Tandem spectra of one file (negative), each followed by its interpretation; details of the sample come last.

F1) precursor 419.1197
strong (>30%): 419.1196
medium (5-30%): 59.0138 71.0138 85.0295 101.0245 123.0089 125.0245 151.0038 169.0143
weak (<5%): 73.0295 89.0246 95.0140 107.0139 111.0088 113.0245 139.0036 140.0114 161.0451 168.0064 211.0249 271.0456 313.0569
Composition C17H23O12-; not identified further. Energy setting: 27.5.
Peaks:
- 59.0138 = C2H3O2-
- 71.0138 = C3H3O2-
- 73.0295 = C3H5O2-
- 85.0295 = C4H5O2-
- 89.0246 = C3H5O3-
- 95.0140 = C5H3O2-
- 101.0245 = C4H5O3-
- 111.0088 = C5H3O3-
- 113.0245 = C5H5O3-
- 125.0245 = C6H5O3-
- 140.0114 = C6H4O4-•
- 161.0451 = C6H9O5-
- 168.0064 = C7H4O5-•
- 169.0143 = C7H5O5-
- 211.0249 = C9H7O6-
- 271.0456 = C11H11O8-
- 313.0569 = C13H13O9-
- 419.1196 = C17H23O12- precursor

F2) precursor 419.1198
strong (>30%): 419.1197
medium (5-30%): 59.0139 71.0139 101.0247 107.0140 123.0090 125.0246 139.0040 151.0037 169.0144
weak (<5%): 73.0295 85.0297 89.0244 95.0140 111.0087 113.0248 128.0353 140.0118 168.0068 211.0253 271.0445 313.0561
Ion C17H23O12-, likely [M-H]- of C17H24O12; structure open. Energy setting: 27.5.
Peaks:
- 59.0139 = C2H3O2-
- 71.0139 = C3H3O2-
- 73.0295 = C3H5O2-
- 85.0297 = C4H5O2-
- 89.0244 = C3H5O3-
- 95.0140 = C5H3O2-
- 101.0247 = C4H5O3-
- 111.0087 = C5H3O3-
- 113.0248 = C5H5O3-
- 125.0246 = C6H5O3-
- 140.0118 = C6H4O4-•
- 168.0068 = C7H4O5-•
- 169.0144 = C7H5O5-
- 211.0253 = C9H7O6-
- 313.0561 = C13H13O9-
- 419.1197 = C17H23O12- precursor

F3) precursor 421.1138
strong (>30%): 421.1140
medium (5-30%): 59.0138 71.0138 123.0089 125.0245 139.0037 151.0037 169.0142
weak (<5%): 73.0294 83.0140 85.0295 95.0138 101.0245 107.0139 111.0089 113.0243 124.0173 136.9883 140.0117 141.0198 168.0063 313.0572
Ion C20H21O10-, likely [M-H]- of C20H22O10; structure open. Energy setting: 27.5.
Peaks:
- 59.0138 = C2H3O2-
- 71.0138 = C3H3O2-
- 73.0294 = C3H5O2-
- 83.0140 = C4H3O2-
- 85.0295 = C4H5O2-
- 95.0138 = C5H3O2-
- 101.0245 = C4H5O3-
- 111.0089 = C5H3O3-
- 113.0243 = C5H5O3-
- 125.0245 = C6H5O3-
- 140.0117 = C6H4O4-•
- 141.0198 = C6H5O4-
- 168.0063 = C7H4O5-•
- 169.0142 = C7H5O5-
- 313.0572 = C13H13O9-
- 421.1140 = C20H21O10- precursor

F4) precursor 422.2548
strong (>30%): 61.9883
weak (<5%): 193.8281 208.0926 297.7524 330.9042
Composition C23H36NO6-; not identified further. Energy setting: 27.5.

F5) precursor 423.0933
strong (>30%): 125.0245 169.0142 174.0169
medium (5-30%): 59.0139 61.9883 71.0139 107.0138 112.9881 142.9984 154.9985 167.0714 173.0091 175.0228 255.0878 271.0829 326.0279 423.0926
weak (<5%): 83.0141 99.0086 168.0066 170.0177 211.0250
Ion C19H19O11-, likely [M-H]- of C19H20O11; structure open. Energy setting: 27.5.
Peaks:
- 59.0139 = C2H3O2-
- 71.0139 = C3H3O2-
- 83.0141 = C4H3O2-
- 99.0086 = C4H3O3-
- 112.9881 = C4HO4-
- 125.0245 = C6H5O3-
- 142.9984 = C5H3O5-
- 167.0714 = C9H11O3-
- 169.0142 = C7H5O5-
- 173.0091 = C6H5O6-
- 174.0169 = C6H6O6-•
- 255.0878 = C12H15O6-
- 271.0829 = C12H15O7-
- 326.0279 = C13H10O10-•
- 423.0926 = C19H19O11- precursor

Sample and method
Organism listed for the study: Toxicodendron succedaneum
Mass spectrometer: Q Exactive
Study: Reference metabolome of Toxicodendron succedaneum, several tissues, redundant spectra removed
